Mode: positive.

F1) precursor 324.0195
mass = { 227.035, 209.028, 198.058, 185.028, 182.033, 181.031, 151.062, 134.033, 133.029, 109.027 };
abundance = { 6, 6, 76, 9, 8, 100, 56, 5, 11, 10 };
annotation = ["", "C7H13O3S2+", "C9H12NO2S+", "C8H9O3S+", "", "C9H9O2S+", "", "", "C8H5O2+", "C6H5O2+"]
Best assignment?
Ion C10H14NO7S2+, likely [M+H]+ of C10H13NO7S2; structure open. Confidence 0.95. RT = 2.9 min

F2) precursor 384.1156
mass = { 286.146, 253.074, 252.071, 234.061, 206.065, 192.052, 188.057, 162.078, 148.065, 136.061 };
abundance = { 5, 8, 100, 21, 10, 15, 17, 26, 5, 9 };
annotation = ["", "", "", "", "C7H12NO6+", "C7H6N5O2+", "C8H6N5O+", "C7H8N5+", "", ""]
Best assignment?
Putatively S-N6-succinyladenosine (C14H17N5O8, [M+H]+): O=C(O)CC(Nc1ncnc2c1ncn2C1OC(CO)C(O)C1O)C(=O)O No standard was run, so an isomer is possible. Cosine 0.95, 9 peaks. RT = 3.3 min

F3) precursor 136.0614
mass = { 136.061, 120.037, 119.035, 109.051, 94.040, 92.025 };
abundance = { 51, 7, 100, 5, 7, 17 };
annotation = ["precursor", "", "C5H3N4+ (loss of NH3)", "C4H5N4+ (loss of HCN)", "C4H4N3+ (loss of CH2N2)", "C4H2N3+ (loss of CH4N2)"]
Identity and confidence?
Ion formula C5H6N5+; adduct and structure open. Likely class: Imidazopyrimidines. Confidence 1.00. RT = 0.9 min

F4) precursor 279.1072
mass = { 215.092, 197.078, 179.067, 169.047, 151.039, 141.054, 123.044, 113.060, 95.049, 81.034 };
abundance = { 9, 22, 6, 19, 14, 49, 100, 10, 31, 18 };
annotation = ["C10H15O5+ (loss of CH2O2 + H2O)", "", "", "", "C8H7O3+", "C7H9O3+", "C7H7O2+", "C6H9O2+", "C6H7O+", "C5H5O+"]
What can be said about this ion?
Ion C11H19O8+, likely [M+H]+ of C11H18O8; structure open. Confidence 0.91. RT = 2.6 min

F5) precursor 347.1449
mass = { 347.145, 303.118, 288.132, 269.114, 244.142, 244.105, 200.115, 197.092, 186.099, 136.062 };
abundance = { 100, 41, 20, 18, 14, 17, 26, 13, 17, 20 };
annotation = ["precursor", "C12H19N2O7+ (loss of C2H4O)", "", "", "", "", "", "C9H13N2O3+", "", ""]
Annotation?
Tentative: Porphyra-334 (C14H22N2O8, [M+H]+), COC1=C(NC(C(=O)O)C(C)O)CC(O)(CO)CC1=NCC(=O)O, or a close isomer. RT = 0.9 min

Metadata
Organisms in the study include: Ulva, Gracilaria, Asparagopsis, Halymenia
Instrument: maXis
Preparation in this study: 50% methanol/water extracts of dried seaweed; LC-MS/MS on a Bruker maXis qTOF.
Material: seaweed thallus
Extract: 50% methanol/water
Study: Macroalgae samples from Kona, HI
Tags: seaweed, macroalgae
